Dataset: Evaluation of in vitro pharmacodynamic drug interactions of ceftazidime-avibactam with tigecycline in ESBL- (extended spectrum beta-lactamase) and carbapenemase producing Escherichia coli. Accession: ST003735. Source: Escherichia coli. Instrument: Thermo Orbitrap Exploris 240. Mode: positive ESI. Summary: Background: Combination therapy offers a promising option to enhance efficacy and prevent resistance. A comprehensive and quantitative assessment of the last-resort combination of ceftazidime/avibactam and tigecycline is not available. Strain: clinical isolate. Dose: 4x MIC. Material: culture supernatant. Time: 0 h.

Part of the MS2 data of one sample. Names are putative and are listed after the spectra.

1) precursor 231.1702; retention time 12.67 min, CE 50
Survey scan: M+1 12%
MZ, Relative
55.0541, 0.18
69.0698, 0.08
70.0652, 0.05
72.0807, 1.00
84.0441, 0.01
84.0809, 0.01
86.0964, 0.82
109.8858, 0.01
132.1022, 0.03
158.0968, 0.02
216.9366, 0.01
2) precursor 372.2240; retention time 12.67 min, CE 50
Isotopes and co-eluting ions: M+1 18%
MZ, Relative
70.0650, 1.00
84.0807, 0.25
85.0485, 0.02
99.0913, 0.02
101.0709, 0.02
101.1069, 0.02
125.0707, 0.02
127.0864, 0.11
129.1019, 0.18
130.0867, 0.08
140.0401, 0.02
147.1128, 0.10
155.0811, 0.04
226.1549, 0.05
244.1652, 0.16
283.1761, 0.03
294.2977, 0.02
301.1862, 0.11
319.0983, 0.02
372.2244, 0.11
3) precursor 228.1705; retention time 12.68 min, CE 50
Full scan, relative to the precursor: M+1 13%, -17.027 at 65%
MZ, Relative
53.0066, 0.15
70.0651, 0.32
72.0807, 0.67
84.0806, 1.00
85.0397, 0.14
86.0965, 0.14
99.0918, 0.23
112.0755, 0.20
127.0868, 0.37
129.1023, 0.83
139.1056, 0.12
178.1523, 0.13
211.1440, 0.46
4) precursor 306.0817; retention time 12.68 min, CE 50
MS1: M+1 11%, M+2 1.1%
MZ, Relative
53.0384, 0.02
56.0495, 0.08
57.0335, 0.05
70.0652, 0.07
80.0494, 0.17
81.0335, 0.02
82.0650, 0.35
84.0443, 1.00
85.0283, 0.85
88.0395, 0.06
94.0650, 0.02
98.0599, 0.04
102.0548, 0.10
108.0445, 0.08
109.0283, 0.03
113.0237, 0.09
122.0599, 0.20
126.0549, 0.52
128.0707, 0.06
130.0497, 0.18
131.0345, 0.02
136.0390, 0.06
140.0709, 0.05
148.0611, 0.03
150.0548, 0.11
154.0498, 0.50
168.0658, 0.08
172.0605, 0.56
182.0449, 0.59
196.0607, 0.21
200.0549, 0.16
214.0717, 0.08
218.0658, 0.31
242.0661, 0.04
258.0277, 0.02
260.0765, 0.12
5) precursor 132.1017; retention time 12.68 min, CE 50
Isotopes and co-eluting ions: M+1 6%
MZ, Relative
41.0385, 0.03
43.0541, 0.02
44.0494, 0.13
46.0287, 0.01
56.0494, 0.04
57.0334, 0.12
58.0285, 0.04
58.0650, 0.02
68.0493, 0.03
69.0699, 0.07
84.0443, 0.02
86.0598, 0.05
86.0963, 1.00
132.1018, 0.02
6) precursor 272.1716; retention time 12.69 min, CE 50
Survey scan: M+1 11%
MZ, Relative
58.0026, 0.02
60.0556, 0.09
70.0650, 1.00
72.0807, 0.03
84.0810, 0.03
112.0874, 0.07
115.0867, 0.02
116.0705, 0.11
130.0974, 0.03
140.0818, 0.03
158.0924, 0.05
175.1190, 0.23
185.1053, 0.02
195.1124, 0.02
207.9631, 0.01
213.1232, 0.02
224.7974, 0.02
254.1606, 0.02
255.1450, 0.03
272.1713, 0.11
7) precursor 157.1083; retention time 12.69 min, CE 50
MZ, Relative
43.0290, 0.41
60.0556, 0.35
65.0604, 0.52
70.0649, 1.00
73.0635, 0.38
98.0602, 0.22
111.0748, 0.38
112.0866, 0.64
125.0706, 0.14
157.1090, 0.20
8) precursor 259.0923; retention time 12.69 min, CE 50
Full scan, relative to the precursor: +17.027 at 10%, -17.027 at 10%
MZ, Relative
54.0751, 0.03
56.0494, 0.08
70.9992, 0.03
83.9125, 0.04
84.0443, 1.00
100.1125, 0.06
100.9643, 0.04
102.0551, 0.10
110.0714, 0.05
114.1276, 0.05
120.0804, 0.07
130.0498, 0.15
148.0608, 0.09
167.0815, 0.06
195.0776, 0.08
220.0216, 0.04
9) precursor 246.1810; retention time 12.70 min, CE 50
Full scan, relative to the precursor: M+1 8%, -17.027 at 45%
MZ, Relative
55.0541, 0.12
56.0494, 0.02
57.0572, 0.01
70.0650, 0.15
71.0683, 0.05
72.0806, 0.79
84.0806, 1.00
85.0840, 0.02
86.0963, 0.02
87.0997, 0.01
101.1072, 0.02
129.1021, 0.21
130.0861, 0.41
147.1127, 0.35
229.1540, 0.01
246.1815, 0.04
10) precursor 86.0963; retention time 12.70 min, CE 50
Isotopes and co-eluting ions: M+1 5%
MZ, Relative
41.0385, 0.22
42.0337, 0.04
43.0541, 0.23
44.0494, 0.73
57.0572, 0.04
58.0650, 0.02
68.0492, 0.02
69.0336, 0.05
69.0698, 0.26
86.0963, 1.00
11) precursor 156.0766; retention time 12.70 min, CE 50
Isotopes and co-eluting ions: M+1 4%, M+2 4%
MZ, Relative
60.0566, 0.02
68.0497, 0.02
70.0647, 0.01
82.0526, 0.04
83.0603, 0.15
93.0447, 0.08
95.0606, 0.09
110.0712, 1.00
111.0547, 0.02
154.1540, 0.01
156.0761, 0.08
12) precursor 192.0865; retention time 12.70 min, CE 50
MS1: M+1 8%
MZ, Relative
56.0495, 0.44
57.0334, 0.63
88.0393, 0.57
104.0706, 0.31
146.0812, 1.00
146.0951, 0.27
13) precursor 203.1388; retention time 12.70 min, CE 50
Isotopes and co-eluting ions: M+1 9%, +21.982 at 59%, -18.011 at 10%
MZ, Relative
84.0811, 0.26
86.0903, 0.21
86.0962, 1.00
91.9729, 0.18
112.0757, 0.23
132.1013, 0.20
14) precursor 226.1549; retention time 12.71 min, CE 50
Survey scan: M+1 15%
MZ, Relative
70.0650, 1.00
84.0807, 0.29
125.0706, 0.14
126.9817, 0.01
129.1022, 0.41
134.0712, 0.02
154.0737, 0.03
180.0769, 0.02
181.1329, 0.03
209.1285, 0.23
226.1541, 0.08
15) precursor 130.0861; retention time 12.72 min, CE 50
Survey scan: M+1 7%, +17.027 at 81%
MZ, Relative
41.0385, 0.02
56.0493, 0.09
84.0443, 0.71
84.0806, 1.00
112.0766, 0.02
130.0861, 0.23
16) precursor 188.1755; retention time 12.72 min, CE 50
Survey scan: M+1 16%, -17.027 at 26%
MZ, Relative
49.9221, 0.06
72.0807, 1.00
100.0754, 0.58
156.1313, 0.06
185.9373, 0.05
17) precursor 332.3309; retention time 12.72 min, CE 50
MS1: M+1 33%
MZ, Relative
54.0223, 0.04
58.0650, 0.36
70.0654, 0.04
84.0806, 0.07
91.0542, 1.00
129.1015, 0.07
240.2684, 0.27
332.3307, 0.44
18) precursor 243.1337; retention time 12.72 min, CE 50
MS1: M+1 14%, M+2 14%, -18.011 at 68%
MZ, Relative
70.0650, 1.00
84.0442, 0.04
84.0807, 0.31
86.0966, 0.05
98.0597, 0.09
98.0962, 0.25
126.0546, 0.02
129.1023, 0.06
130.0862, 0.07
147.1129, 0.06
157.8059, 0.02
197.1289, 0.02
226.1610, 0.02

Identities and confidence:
1 (231.1702): [M+H]+, C11H22N2O3, CCC(C)C(NC(=O)C(N)C(C)C)C(=O)O, ValylIsoleucine [level 2] Isomers are not excluded. Belongs to Carboxylic acids and derivatives.
Peak assignments: m/z 55.0541 C4H7+ | m/z 70.0652 C4H8N+ | m/z 72.0807 C4H10N+ | m/z 84.0809 C5H10N+ | m/z 86.0964 C5H12N+ | m/z 132.1022 C6H14NO2+ (loss of C5H9NO)
2 (372.2240): Likely formula C16H29N5O5 ([M+H]+, ion C16H30N5O5+). Class: Polypeptides. Confidence 1.00.
Peak assignments: m/z 70.0650 C4H8N+ | m/z 84.0807 C5H10N+ | m/z 127.0864 C6H11N2O+ | m/z 129.1019 C6H13N2O+ | m/z 130.0867 C6H12NO2+ | m/z 147.1128 C6H15N2O2+ | m/z 155.0811 C7H11N2O2+ | m/z 226.1549 C11H20N3O2+ | m/z 244.1652 C11H22N3O3+ | m/z 301.1862 C13H25N4O4+ (loss of C3H5NO) | m/z 372.2244 C16H30N5O5+ (precursor)
Candidates for C16H29N5O5 [M+H]+, with the chance of each: CC(N)C(=O)NCC(=O)N1CCCC1C(=O)NC(CCCCN)C(=O)O (in silico): 23% | none of these: 77%
3 (228.1705): Ion formula C11H22N3O2+; adduct and structure open. Class: Carboxylic acids and derivatives.
Peak assignments: m/z 70.0651 C4H8N+ | m/z 72.0807 C4H10N+ | m/z 84.0806 C5H10N+ | m/z 85.0397 C3H5N2O+ | m/z 86.0965 C5H12N+ | m/z 99.0918 C5H11N2+ | m/z 112.0755 C6H10NO+ | m/z 127.0868 C6H11N2O+ | m/z 129.1023 C6H13N2O+ (loss of C5H9NO) | m/z 211.1440 C11H19N2O2+ (loss of NH3)
4 (306.0817): Likely formula C11H15NO9 ([M+H]+, ion C11H16NO9+). Class: Carboxylic acids and derivatives.
Peak assignments: m/z 56.0495 C3H6N+ | m/z 57.0335 C3H5O+ | m/z 70.0652 C4H8N+ | m/z 80.0494 C5H6N+ | m/z 82.0650 C5H8N+ | m/z 84.0443 C4H6NO+ | m/z 85.0283 C4H5O2+ | m/z 88.0395 C3H6NO2+ | m/z 102.0548 C4H8NO2+ | m/z 108.0445 C6H6NO+ | m/z 113.0237 C5H5O3+ | m/z 122.0599 C7H8NO+ | m/z 126.0549 C6H8NO2+ | m/z 128.0707 C6H10NO2+ | m/z 130.0497 C5H8NO3+ | m/z 136.0390 C7H6NO2+ | m/z 140.0709 C7H10NO2+ | m/z 150.0548 C8H8NO2+ | m/z 154.0498 C7H8NO3+ | m/z 168.0658 C8H10NO3+ | m/z 172.0605 C7H10NO4+ | m/z 182.0449 C8H8NO4+ | m/z 196.0607 C9H10NO4+ | m/z 200.0549 C8H10NO5+ | m/z 214.0717 C9H12NO5+ (loss of C2H4O4) | m/z 218.0658 C8H12NO6+ (loss of C3H4O3) | m/z 260.0765 C10H14NO7+ (loss of CH2O2)
5 (132.1017): Tentative: Leucine (C6H13NO2, [M+H]+), CC(C)CC(N)C(=O)O, or a close isomer. Could also be Norleucine (CCCCC(N)C(=O)O). (Carboxylic acids and derivatives).
Peak assignments: m/z 41.0385 C3H5+ (loss of C3H9NO2) | m/z 43.0541 C3H7+ (loss of C3H7NO2) | m/z 44.0494 C2H6N+ (loss of C4H8O2) | m/z 69.0699 C5H9+ (loss of CH5NO2) | m/z 86.0963 C5H12N+ (loss of CH2O2) | m/z 132.1018 C6H14NO2+ (precursor)
6 (272.1716): Likely formula C11H21N5O3 ([M+H]+, ion C11H22N5O3+). Class: Carboxylic acids and derivatives. Confidence 0.98.
Peak assignments: m/z 70.0650 C4H8N+ | m/z 112.0874 C5H10N3+ | m/z 116.0705 C5H10NO2+ | m/z 158.0924 C6H12N3O2+ | m/z 175.1190 C6H15N4O2+ (loss of C5H7NO) | m/z 272.1713 C11H22N5O3+ (precursor)
Candidates for C11H21N5O3 [M+H]+, with the chance of each: NC(N)=NCCCC(N)C(=O)N1CCCC1C(=O)O: 40% | Prolylarginine, N=C(N)NCCCC(NC(=O)C1CCCN1)C(=O)O: 7% | none of these: 53%
7 (157.1083): Ion formula C6H13N4O+; adduct and structure open. Class: Carboxylic acids and derivatives.
Peak assignments: m/z 70.0649 C4H8N+ (loss of C2H5N3O) | m/z 98.0602 C5H8NO+ (loss of CH5N3) | m/z 112.0866 C5H10N3+ (loss of CH3NO) | m/z 157.1090 C6H13N4O+ (precursor)
Candidates, with the chance of each: Arginine, NC(N)=NCCCC(N)C(=O)O as [M+H-H2O]+: 30% | 2-(2-oxopiperidin-3-yl)guanidine, NC(N)=NC1CCCNC1=O as [M+H]+: 6% | 3-amino-2-oxopiperidine-1-carboximidamide, N=C(N)N1CCCC(N)C1=O as [M+H]+: 6% | none of these: 58%
8 (259.0923): Ion formula C10H15N2O6+; adduct and structure open. Class: Carboxylic acids and derivatives. Confidence 1.00.
Peak assignments: m/z 56.0494 C3H6N+ | m/z 84.0443 C4H6NO+ | m/z 102.0551 C4H8NO2+ | m/z 120.0804 C8H10N+ | m/z 130.0498 C5H8NO3+ | m/z 148.0608 C5H10NO4+ | m/z 167.0815 C8H11N2O2+ (loss of C2H4O4)
9 (246.1810): Likely formula C11H23N3O3 ([M+H]+, ion C11H24N3O3+). Class: Carboxylic acids and derivatives. Confidence 0.99.
Peak assignments: m/z 55.0541 C4H7+ | m/z 70.0650 C4H8N+ | m/z 72.0806 C4H10N+ | m/z 84.0806 C5H10N+ | m/z 129.1021 C6H13N2O+ | m/z 130.0861 C6H12NO2+ | m/z 147.1127 C6H15N2O2+ (loss of C5H9NO) | m/z 246.1815 C11H24N3O3+ (precursor)
Candidates for C11H23N3O3 [M+H]+, with the chance of each: Valyllysine, CC(C)C(N)C(=O)NC(CCCCN)C(=O)O: 30% | none of these: 70%
10 (86.0963): Ion formula C5H12N+; adduct and structure open. May be an in-source fragment.
Peak assignments: m/z 41.0385 C3H5+ (loss of C2H7N) | m/z 42.0337 C2H4N+ (loss of C3H8) | m/z 43.0541 C3H7+ (loss of C2H5N) | m/z 44.0494 C2H6N+ (loss of C3H6) | m/z 69.0698 C5H9+ (loss of NH3) | m/z 86.0963 C5H12N+ (precursor)
11 (156.0766): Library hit: histidine; C6H9N3O2; [M+H]+; NC(Cc1cnc[nH]1)C(=O)O. Stereochemistry is not determined. Compound class: Organic acids and derivatives > Carboxylic acids and derivatives.
Peak assignments: m/z 68.0497 C4H6N+ (loss of C2H4N2O2) | m/z 83.0603 C4H7N2+ (*Cc1cnc[nH]1) | m/z 93.0447 C5H5N2+ (loss of CH5NO2) | m/z 95.0606 C5H7N2+ (loss of CH3NO2) | m/z 110.0712 C5H8N3+ histidine immonium | m/z 111.0547 C5H7N2O+ (loss of CH3NO) | m/z 156.0761 C6H10N3O2+ (precursor)
12 (192.0865): Likely formula C7H13NO5 ([M+H]+, ion C7H14NO5+). Class: Carboxylic acids and derivatives.
Peak assignments: m/z 56.0495 C3H6N+ | m/z 57.0334 C3H5O+ | m/z 88.0393 C3H6NO2+ | m/z 104.0706 C4H10NO2+ (loss of C3H4O3) | m/z 146.0812 C6H12NO3+ (loss of CH2O2)
Candidates for C7H13NO5 [M+H]+, with the chance of each: CC1(C(=O)O)NC(CO)(CO)CO1: 34% | none of these: 66%
13 (203.1388): Likely formula C9H18N2O3 ([M+H]+, ion C9H19N2O3+). Class: Carboxylic acids and derivatives.
Peak assignments: m/z 84.0811 C5H10N+ | m/z 86.0962 C5H12N+ | m/z 112.0757 C6H10NO+ (loss of C3H9NO2) | m/z 132.1013 C6H14NO2+ (loss of C3H5NO)
Candidates for C9H18N2O3 [M+H]+, with the chance of each: Ala-Leu, CC(C)CC(NC(=O)C(C)N)C(=O)O: 38% | Ala-Ile, CCC(C)C(NC(=O)C(C)N)C(=O)O: 10% | none of these: 52%
14 (226.1549): Ion formula C11H20N3O2+; adduct and structure open. Class: Carboxylic acids and derivatives. Confidence 1.00.
Peak assignments: m/z 70.0650 C4H8N+ | m/z 84.0807 C5H10N+ | m/z 125.0706 C6H9N2O+ | m/z 129.1022 C6H13N2O+ (loss of C5H7NO) | m/z 209.1285 C11H17N2O2+ (loss of NH3) | m/z 226.1541 C11H20N3O2+ (precursor)
15 (130.0861): Ion formula C6H12NO2+; adduct and structure open. Class: Carboxylic acids and derivatives. May be an in-source fragment.
Peak assignments: m/z 56.0493 C3H6N+ (loss of C3H6O2) | m/z 84.0443 C4H6NO+ (loss of C2H6O) | m/z 84.0806 C5H10N+ (loss of CH2O2) | m/z 130.0861 C6H12NO2+ (precursor)
16 (188.1755): Likely formula C9H21N3O ([M+H]+, ion C9H22N3O+).
Peak assignments: m/z 72.0807 C4H10N+ | m/z 100.0754 C5H10NO+ (loss of C4H12N2)
Candidates for C9H21N3O [M+H]+, with the chance of each: N1-Acetylspermidine, CC(=O)NCCCNCCCCN: 43% | CNCCCNCCCNC(C)=O (in silico): 4% | Valine acylated putrescine, CC(C)C(N)C(=O)NCCCCN: 3% | none of these: 50%
17 (332.3309): Ion formula C23H42N+; adduct and structure open. Class: Benzene and substituted derivatives.
Peak assignments: m/z 58.0650 C3H8N+ | m/z 84.0806 C5H10N+ | m/z 91.0542 C7H7+ | m/z 240.2684 C16H34N+ (loss of C7H8) | m/z 332.3307 C23H42N+ (precursor)
18 (243.1337): Likely formula C11H18N2O4 ([M+H]+, ion C11H19N2O4+). Class: Carboxylic acids and derivatives. Confidence 0.95.
Peak assignments: m/z 70.0650 C4H8N+ | m/z 84.0442 C4H6NO+ | m/z 84.0807 C5H10N+ | m/z 86.0966 C5H12N+ | m/z 98.0597 C5H8NO+ | m/z 98.0962 C6H12N+ | m/z 129.1023 C6H13N2O+ | m/z 130.0862 C6H12NO2+ | m/z 147.1129 C6H15N2O2+ (loss of C5H4O2)
